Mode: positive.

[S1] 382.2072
strong (>30%): 93.0704 [C7H9+] 95.0861 [C7H11+] 121.1014 [C9H13+] 139.1118 [C9H15O+] 157.1225 [C9H17O2+] 203.1278 [C10H19O4+ (C6H13NO5 lost)] 207.0763 366.1298
medium (5-30%): 55.0551 [C4H7+] 67.0551 [C5H7+] 69.0343 [C4H5O+] 69.0708 [C5H9+] 71.0499 [C4H7O+] 79.0549 [C6H7+] 81.0707 [C6H9+] 85.0290 [C4H5O2+] 87.0446 [C4H7O2+] 97.0654 [C6H9O+] 105.0704 [C8H9+] 107.0860 [C8H11+] 113.0966 [C7H13O+] 115.0391 [C5H7O3+] 115.0758 [C6H11O2+] 125.0603 [C7H9O2+] 149.0965 [C10H13O+] 167.1062 [C10H15O2+] 185.1175 [C10H17O3+ (C6H15NO6 lost)] 323.1247
-> Likely formula C16H28O9 ([M+NH4]+, ion C16H32NO9+). CE 27.5.

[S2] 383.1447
strong (>30%): 85.0290 [C4H5O2+] 130.0652 [C9H8N+] 144.0807 [C10H10N+] 157.0760 [C10H9N2+] 158.0601 [C10H8NO+] 175.0867 [C10H11N2O+] 203.0815 [C11H11N2O2+ (C6H12O6 lost)] 217.0974 [C12H13N2O2+ (C5H10O6 lost)] 221.0919 [C11H13N2O3+ (C6H10O5 lost)] 263.1027 [C13H15N2O4+ (C4H8O4 lost)]
medium (5-30%): 69.0343 [C4H5O+] 98.9758 132.0446 [C8H6NO+] 145.0758 [C9H9N2+] 146.0598 [C9H8NO+] 171.0917 [C11H11N2+] 172.0760 [C11H10NO+] 183.0919 [C12H11N2+] 185.0707 [C11H9N2O+ (C6H14O7 lost)] 199.0867 [C12H11N2O+ (C5H12O7 lost)] 200.0707 [C12H10NO2+ (C5H13NO6 lost)] 227.0819 245.0922 [C13H13N2O3+ (C4H10O5 lost)] 258.9969 277.0079 348.1068 365.1340 [C17H21N2O7+ (H2O lost)] 383.1418 [C17H23N2O8+ (precursor)]
-> Likely formula C17H22N2O8 ([M+H]+, ion C17H23N2O8+). CE 27.5.

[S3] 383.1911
strong (>30%): 71.0500 [C4H7O+] 85.0291 [C4H5O2+] 129.0548 [C6H9O3+]
medium (5-30%): 57.0344 [C3H5O+] 69.0344 [C4H5O+] 75.0449 [C3H7O2+] 81.0708 [C6H9+] 83.0498 [C5H7O+] 87.0446 [C4H7O2+] 97.0290 [C5H5O2+] 107.0862 [C8H11+] 108.0893 109.0287 [C6H5O2+] 111.0450 [C6H7O2+] 127.0390 [C6H7O3+] 145.0499 [C6H9O4+] 147.0649 [C6H11O4+] 167.1068 [C10H15O2+] 181.0498 [C9H9O4+] 222.1497 233.0811 238.0536 275.1386
weak (<5%): 79.0551 [C6H7+] 81.0342 [C5H5O+] 123.0448 [C7H7O2+] 163.0602 [C6H11O5+] 168.1103
-> Likely formula C16H30O10 ([M+H]+, ion C16H31O10+). CE 27.5.

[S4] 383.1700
strong (>30%): 137.0597 [C8H9O2+] 221.1171 [C13H17O3+ (C6H10O5 lost)] 233.0806 [C13H13O4+ (C6H14O4 lost)] 263.0906
medium (5-30%): 67.0550 [C5H7+] 69.0343 [C4H5O+] 81.0706 [C6H9+] 85.0290 [C4H5O2+] 93.0703 [C7H9+] 119.0860 [C9H11+] 143.0855 [C11H11+] 145.0645 [C10H9O+] 151.0748 [C9H11O2+] 162.0679 177.0909 [C11H13O2+] 181.0504 [C9H9O4+] 188.0833 203.1064 [C13H15O2+ (C6H12O6 lost)] 221.0809 [C12H13O4+ (C7H14O4 lost)] 222.1198 234.0879 259.0959 273.1129 [C16H17O4+ (C3H10O4 lost)] 287.0908 [C16H15O5+ (C3H12O3 lost)] 317.1026 [C17H17O6+ (C2H10O2 lost)] 329.1021 347.1114 365.1255
-> The ion is C19H27O8+. CE 27.5.

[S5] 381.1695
strong (>30%): 137.0598 [C8H9O2+] 175.0754 [C11H11O2+]
medium (5-30%): 91.0548 [C7H7+] 115.0544 [C9H7+] 122.0365 123.0443 [C7H7O2+] 132.0572 135.0441 [C8H7O2+] 151.0755 [C9H11O2+] 189.0910 [C12H13O2+ (C11H12O3 lost)] 201.0912 [C13H13O2+ (C10H12O3 lost)] 212.0829 213.0910 [C14H13O2+ (C9H12O3 lost)] 225.0913 [C15H13O2+ (C8H12O3 lost)] 227.1067 [C15H15O2+ (C8H10O3 lost)] 239.1068 [C16H15O2+ (C7H10O3 lost)] 257.1172 [C16H17O3+ (C7H8O2 lost)] 349.1429 [C22H21O4+ (CH4O lost)] 363.1585 [C23H23O4+ (H2O lost)] 381.1693 [C23H25O5+ (precursor)]
weak (<5%): 94.0420 131.0493 [C9H7O+] 160.0524 187.0749 [C12H11O2+ (C11H14O3 lost)] 195.0812 196.0892 199.0752 [C13H11O2+ (C10H14O3 lost)] 331.1326
-> The ion is C23H25O5+. CE 27.5.

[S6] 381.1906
strong (>30%): 81.0705 [C6H9+] 95.0860 [C7H11+] 109.1015 [C8H13+] 119.0858 [C9H11+] 271.1690 [C18H23O2+ (C2H6O5 lost)] 289.1795 [C18H25O3+ (C2H4O4 lost)] 317.1747 [C19H25O4+ (CH2O2 + H2O lost)] 345.1697 [C20H25O5+ (2 H2O lost)]
medium (5-30%): 67.0550 [C5H7+] 79.0549 [C6H7+] 91.0548 [C7H7+] 93.0705 [C7H9+] 105.0703 [C8H9+] 107.0860 [C8H11+] 131.0857 [C10H11+] 133.1012 [C10H13+] 137.0964 [C9H13O+] 143.0859 [C11H11+] 145.1012 [C11H13+] 157.1013 [C12H13+] 225.1634 [C17H21+ (C3H8O7 lost)] 227.1795 [C17H23+ (C3H6O7 lost)] 243.1745 [C17H23O+ (C3H6O6 lost)] 245.1902 [C17H25O+ (C3H4O6 lost)] 253.1589 [C18H21O+ (C2H8O6 lost)] 299.1643 [C19H23O3+ (CH6O4 lost)] 318.1771 363.1801 [C20H27O6+ (H2O lost)]
-> The ion is C20H29O7+. CE 27.5.

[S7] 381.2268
strong (>30%): 67.0550 [C5H7+] 69.0343 [C4H5O+] 71.0499 [C4H7O+] 79.0549 [C6H7+] 81.0705 [C6H9+] 85.0291 [C4H5O2+] 91.0548 [C7H7+] 93.0704 [C7H9+] 95.0860 [C7H11+] 105.0703 [C8H9+] 107.0860 [C8H11+] 109.1015 [C8H13+] 119.0857 [C9H11+] 121.1014 [C9H13+] 127.1118 [C8H15O+] 131.0856 [C10H11+] 133.1013 [C10H13+] 145.1012 [C11H13+] 147.1169 [C11H15+] 157.1011 [C12H13+] 159.1169 [C12H15+] 381.2276 [C21H33O6+ (precursor)]
medium (5-30%): 69.0707 [C5H9+] 137.0961 [C9H13O+] 143.0857 [C11H11+] 171.1171 [C13H15+] 175.1117 [C12H15O+] 201.1638 [C15H21+ (C6H12O6 lost)]
-> The ion is C21H33O6+. CE 27.5.

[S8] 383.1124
strong (>30%): 305.0804 [C19H13O4+ (C2H6O3 lost)] 383.1118 [C21H19O7+ (precursor)]
medium (5-30%): 165.0696 [C13H9+] 178.0775 [C14H10+•] 181.0650 [C13H9O+] 189.0700 [C15H9+ (C6H10O7 lost)] 205.0645 [C15H9O+ (C6H10O6 lost)] 207.0801 [C15H11O+ (C6H8O6 lost)] 221.0966 [C16H13O+ (C5H6O6 lost)] 224.0836 [C15H12O2+•] 231.0809 [C17H11O+ (C4H8O6 lost)] 234.0672 [C16H10O2+•] 235.0751 [C16H11O2+ (C5H8O5 lost)] 248.0834 [C17H12O2+•] 249.0912 [C17H13O2+ (C4H6O5 lost)] 251.0707 [C16H11O3+ (C5H8O4 lost)] 252.0783 [C16H12O3+•] 264.0787 [C17H12O3+•] 265.0858 [C17H13O3+ (C4H6O4 lost)] 277.0857 [C18H13O3+ (C3H6O4 lost)] 280.0732 [C17H12O4+•] 291.1012 [C19H15O3+ (C2H4O4 lost)] 293.0799 321.0763 [C19H13O5+ (C2H6O2 lost)] 323.0906 323.1277
weak (<5%): 206.0729 [C15H10O+•] 247.0748 [C17H11O2+ (C4H8O5 lost)]
-> The ion is C21H19O7+. CE 27.5.

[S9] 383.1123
strong (>30%): 305.0803 [C19H13O4+ (C2H6O3 lost)] 383.1108 [C21H19O7+ (precursor)]
medium (5-30%): 165.0697 [C13H9+] 178.0774 [C14H10+•] 181.0645 [C13H9O+] 194.0729 [C14H10O+•] 205.0646 [C15H9O+ (C6H10O6 lost)] 206.0726 [C15H10O+•] 224.0829 [C15H12O2+•] 234.0673 [C16H10O2+•] 235.0748 [C16H11O2+ (C5H8O5 lost)] 249.0908 [C17H13O2+ (C4H6O5 lost)] 251.0705 [C16H11O3+ (C5H8O4 lost)] 252.0778 [C16H12O3+•] 264.0779 [C17H12O3+•] 265.0861 [C17H13O3+ (C4H6O4 lost)] 277.0856 [C18H13O3+ (C3H6O4 lost)] 279.0641 293.0807 [C18H13O4+ (C3H6O3 lost)] 306.0867 307.0956 321.0759 [C19H13O5+ (C2H6O2 lost)] 323.0900
weak (<5%): 221.0599 [C15H9O2+ (C6H10O5 lost)] 278.0916 280.0731 [C17H12O4+•] 295.0967 [C18H15O4+ (C3H4O3 lost)] 355.1158
-> Likely formula C21H18O7 ([M+H]+, ion C21H19O7+). CE 27.5.

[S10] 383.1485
strong (>30%): 105.0702 [C8H9+] 137.0597 [C8H9O2+] 161.0597 [C10H9O2+] 231.0804 [C17H11O+ (C5H12O5 lost)] 259.0757 291.1012 [C19H15O3+ (C3H8O3 lost)] 351.1220 [C21H19O5+ (CH4O lost)]
medium (5-30%): 67.0551 [C5H7+] 79.0551 [C6H7+] 81.0704 [C6H9+] 91.0547 [C7H7+] 115.0546 [C9H7+] 122.0366 [C7H6O2+•] 133.0647 [C9H9O+] 199.0750 [C13H11O2+ (C9H12O4 lost)] 202.0773 [C16H10+•] 203.0853 [C16H11+ (C6H12O6 lost)] 219.0803 [C16H11O+ (C6H12O5 lost)] 220.0880 [C16H12O+•] 232.0879 [C17H12O+•] 247.0753 [C17H11O2+ (C5H12O4 lost)] 248.0828 [C17H12O2+•] 260.0822 263.1068 [C18H15O2+ (C4H8O4 lost)] 276.0766 292.1069 323.1276 [C20H19O4+ (C2H4O2 lost)] 383.1462 [C22H23O6+ (precursor)]
-> The ion is C22H23O6+. CE 27.5.

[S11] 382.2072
strong (>30%): 107.0859 [C8H11+] 113.0602 [C6H9O2+] 125.0963 [C8H13O+] 167.1066 [C10H15O2+] 185.1174 [C10H17O3+ (C6H15NO6 lost)] 203.1278 [C10H19O4+ (C6H13NO5 lost)] 233.0806 263.0909
medium (5-30%): 60.0453 67.0550 [C5H7+] 71.0499 [C4H7O+] 79.0550 [C6H7+] 81.0705 [C6H9+] 83.0499 [C5H7O+] 85.0291 [C4H5O2+] 93.0706 [C7H9+] 97.0652 [C6H9O+] 121.1011 [C9H13+] 125.0600 [C7H9O2+] 139.0756 [C8H11O2+] 139.1121 [C9H15O+] 149.0963 [C10H13O+] 234.0893 [C13H14O4+•] 273.1119 287.0910 317.1039 347.1123 365.1212
-> Likely formula C16H28O9 ([M+NH4]+, ion C16H32NO9+). CE 27.5.

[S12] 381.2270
strong (>30%): 67.0551 [C5H7+] 69.0343 [C4H5O+] 69.0706 [C5H9+] 71.0499 [C4H7O+] 79.0551 [C6H7+] 81.0342 [C5H5O+] 81.0706 [C6H9+] 85.0290 [C4H5O2+] 91.0547 [C7H7+] 93.0704 [C7H9+] 95.0493 [C6H7O+] 95.0860 [C7H11+] 105.0702 [C8H9+] 107.0859 [C8H11+] 109.1016 [C8H13+] 119.0856 [C9H11+] 121.1013 [C9H13+] 127.1118 [C8H15O+] 131.0852 [C10H11+] 133.1011 [C10H13+] 145.1010 [C11H13+] 147.1168 [C11H15+] 157.1013 [C12H13+] 159.1166 [C12H15+] 219.1737 [C15H23O+ (C6H10O5 lost)] 381.2282 [C21H33O6+ (precursor)]
medium (5-30%): 125.0964 [C8H13O+] 201.1633 [C15H21+ (C6H12O6 lost)]
-> The ion is C21H33O6+. CE 27.5.

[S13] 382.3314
strong (>30%): 55.0551 [C4H7+] 57.0707 [C4H9+] 69.0470 69.0706 [C5H9+] 83.0861 [C6H11+] 97.1016 [C7H13+] 293.2834 [C20H37O+ (C3H7NO2 lost)]
medium (5-30%): 67.0551 [C5H7+] 69.0430 71.0863 [C5H11+] 79.0550 [C6H7+] 81.0706 [C6H9+] 82.0659 [C5H8N+] 85.1020 [C6H13+] 91.0547 [C7H7+] 93.0703 [C7H9+] 95.0858 [C7H11+] 105.0702 [C8H9+] 107.0864 [C8H11+] 109.1015 [C8H13+] 111.1173 [C8H15+] 121.1014 [C9H13+] 123.1174 [C9H15+] 125.1330 [C9H17+] 128.0713 [C6H10NO2+] 135.1169 [C10H15+] 226.1797 [C13H24NO2+ (C10H20O lost)] 294.2869
-> The ion is C23H44NO3+. CE 27.5.

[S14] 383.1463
strong (>30%): 202.0600 [C10H11NaO3+•] 383.1465 [C20H24NaO6+ (precursor)]
medium (5-30%): 67.0550 [C5H7+] 203.0675 [C10H12NaO3+ (C10H12O3 lost)]
weak (<5%): 55.0551 [C4H7+] 69.0707 [C5H9+] 79.0550 [C6H7+] 81.0705 [C6H9+] 83.0860 [C6H11+] 91.0549 [C7H7+] 93.0704 [C7H9+] 95.0862 [C7H11+] 105.0703 [C8H9+] 107.0858 [C8H11+] 109.1017 [C8H13+] 119.0856 [C9H11+] 121.1013 [C9H13+] 133.1014 [C10H13+] 135.1172 [C10H15+] 145.1010 [C11H13+] 147.1167 [C11H15+] 149.1331 159.1176 [C12H15+] 161.1332 189.0522 [C9H10NaO3+ (C11H14O3 lost)] 199.0732 [C11H12NaO2+ (C9H12O4 lost)] 201.0522 [C10H10NaO3+ (C10H14O3 lost)] 351.1204 [C19H20NaO5+ (CH4O lost)]
-> Likely formula C20H24O6 ([M+Na]+, ion C20H24NaO6+). CE 27.5.

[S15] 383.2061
strong (>30%): 81.0705 [C6H9+] 91.0548 [C7H7+] 93.0703 [C7H9+] 105.0701 [C8H9+] 107.0859 [C8H11+] 109.1016 [C8H13+] 119.0856 [C9H11+] 135.0803 [C9H11O+] 153.0908 [C9H13O2+] 163.0390 [C9H7O3+] 165.0914 [C10H13O2+] 167.0342 [C8H7O4+] 233.0812 239.1788 [C18H23+ (C2H8O7 lost)] 255.1741 [C18H23O+ (C2H8O6 lost)] 261.1492 [C16H21O3+ (C4H10O4 lost)] 263.0903 283.1690 [C19H23O2+ (CH8O5 lost)] 301.1799 [C19H25O3+ (CH6O4 lost)] 303.0867 311.1643 [C20H23O3+ (H8O4 lost)] 319.1905 [C19H27O4+ (CH2O2 + H2O lost)] 329.1737 337.2010 [C19H29O5+ (CH2O2 lost)] 347.1852 [C20H27O5+ (2 H2O lost)] 365.1954 [C20H29O6+ (H2O lost)]
medium (5-30%): 79.0550 [C6H7+] 95.0861 [C7H11+]
-> The ion is C20H31O7+. CE 27.5.

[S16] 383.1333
strong (>30%): 233.0806 [C13H13O4+ (C5H10O5 lost)] 234.0882 [C13H14O4+•] 263.0913 [C14H15O5+ (C4H8O4 lost)] 347.1122 [C18H19O7+ (2 H2O lost)] 365.1227 [C18H21O8+ (H2O lost)] 383.1333 [C18H23O9+ (precursor)]
medium (5-30%): 206.0933 217.0490 [C12H9O4+ (C6H14O5 lost)] 245.0807 [C14H13O4+ (C4H10O5 lost)] 247.0965 [C14H15O4+ (C4H8O5 lost)] 248.0681 258.0879 264.0950 273.1119 [C16H17O4+ (C2H6O5 lost)] 275.0920 [C15H15O5+ (C3H8O4 lost)] 287.0910 [C16H15O5+ (C2H8O4 lost)] 293.1018 [C15H17O6+ (C3H6O3 lost)] 301.1068 [C17H17O5+ (CH6O4 lost)] 317.1017 [C17H17O6+ (CH6O3 lost)] 329.1012 [C18H17O6+ (3 H2O lost)]
weak (<5%): 79.0186 [C5H3O+] 218.0572 257.0807 259.0603 259.0960 [C15H15O4+ (C3H8O5 lost)] 261.0757 [C14H13O5+ (C4H10O4 lost)] 348.1161 366.1270
-> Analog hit: Isobiflorin | Cc1cc(=O)c2c(O)cc(O)c(C3OC(CO)C(O)C(O)C3O)c2o1 | [M+H]+ | delta +28.0313 | +C2H4. Likely C18H22O9, observed as [M+H]+. CE 27.5.

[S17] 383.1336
strong (>30%): 233.0808 [C13H13O4+ (C5H10O5 lost)] 234.0882 [C13H14O4+•] 263.0914 [C14H15O5+ (C4H8O4 lost)] 347.1123 [C18H19O7+ (2 H2O lost)] 365.1230 [C18H21O8+ (H2O lost)] 383.1332 [C18H23O9+ (precursor)]
medium (5-30%): 206.0938 217.0493 [C12H9O4+ (C6H14O5 lost)] 245.0808 [C14H13O4+ (C4H10O5 lost)] 247.0965 [C14H15O4+ (C4H8O5 lost)] 248.0679 258.0886 264.0948 273.1120 [C16H17O4+ (C2H6O5 lost)] 275.0912 [C15H15O5+ (C3H8O4 lost)] 287.0912 [C16H15O5+ (C2H8O4 lost)] 293.1020 [C15H17O6+ (C3H6O3 lost)] 301.1068 [C17H17O5+ (CH6O4 lost)] 317.1019 [C17H17O6+ (CH6O3 lost)] 329.1017 [C18H17O6+ (3 H2O lost)]
weak (<5%): 205.0858 [C12H13O3+ (C6H10O6 lost)] 209.0808 [C11H13O4+ (C7H10O5 lost)] 221.0801 257.0810 259.0604 259.0964 [C15H15O4+ (C3H8O5 lost)] 261.0758 [C14H13O5+ (C4H10O4 lost)] 366.1262
-> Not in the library, but it fragments like Isobiflorin (Cc1cc(=O)c2c(O)cc(O)c(C3OC(CO)C(O)C(O)C3O)c2o1) offset by +28.0313 = +C2H4. Ion C18H23O9+, neutral C18H22O9. CE 27.5.

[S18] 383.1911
strong (>30%): 71.0499 [C4H7O+] 85.0291 [C4H5O2+] 129.0548 [C6H9O3+]
medium (5-30%): 57.0345 [C3H5O+] 69.0343 [C4H5O+] 75.0447 [C3H7O2+] 83.0499 [C5H7O+] 97.0292 [C5H5O2+] 111.0445 [C6H7O2+] 127.0393 [C6H7O3+] 145.0493 [C6H9O4+] 147.0656 [C6H11O4+]
weak (<5%): 55.0551 [C4H7+] 61.0291 73.0291 [C3H5O2+] 81.0341 [C5H5O+] 86.0324 87.0445 95.0497 109.0288 163.0608 181.0492 221.0805 238.0531 275.1388 337.1053 365.1445 368.1237
-> Likely formula C16H30O10 ([M+H]+, ion C16H31O10+). CE 27.5.

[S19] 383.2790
strong (>30%): 55.0551 [C4H7+] 67.0550 [C5H7+] 69.0706 [C5H9+] 79.0549 [C6H7+] 81.0705 [C6H9+] 83.0862 [C6H11+] 91.0548 [C7H7+] 93.0704 [C7H9+] 95.0860 [C7H11+] 105.0703 [C8H9+] 107.0859 [C8H11+] 109.1016 [C8H13+] 121.1014 [C9H13+] 133.1011 [C10H13+] 135.1169 [C10H15+] 277.2162 [C18H29O2+ (C4H10O3 lost)] 383.2791 [C22H39O5+ (precursor)]
medium (5-30%): 57.0343 [C3H5O+] 97.0652 [C6H9O+] 97.1016 [C7H13+] 119.0857 [C9H11+] 131.0857 [C10H11+] 145.1011 [C11H13+] 147.1167 [C11H15+] 149.1325 [C11H17+] 161.1325 [C12H17+] 165.1276 [C11H17O+] 259.2056
-> The ion is C22H39O5+. CE 27.5.

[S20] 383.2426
strong (>30%): 67.0551 [C5H7+] 69.0343 [C4H5O+] 71.0499 [C4H7O+] 79.0548 [C6H7+] 81.0705 [C6H9+] 85.0291 [C4H5O2+] 91.0549 [C7H7+] 93.0703 [C7H9+] 95.0497 [C6H7O+] 95.0860 [C7H11+] 97.0291 [C5H5O2+] 105.0702 [C8H9+] 107.0860 [C8H11+] 109.1014 [C8H13+] 119.0858 [C9H11+] 121.1014 [C9H13+] 131.0856 [C10H11+] 133.1012 [C10H13+] 135.1168 [C10H15+] 145.1011 [C11H13+] 147.1166 [C11H15+] 159.1169 [C12H15+] 161.1321 [C12H17+] 189.1639 [C14H21+ (C7H14O6 lost)] 383.2453 [C21H35O6+ (precursor)]
medium (5-30%): 55.0552 [C4H7+] 81.0341 [C5H5O+] 127.1119 [C8H15O+]
-> The ion is C21H35O6+. Likely class: Prenol lipids. CE 27.5.

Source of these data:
Source given for the study: Callistemon rigidus
Instrument: Q Exactive
Data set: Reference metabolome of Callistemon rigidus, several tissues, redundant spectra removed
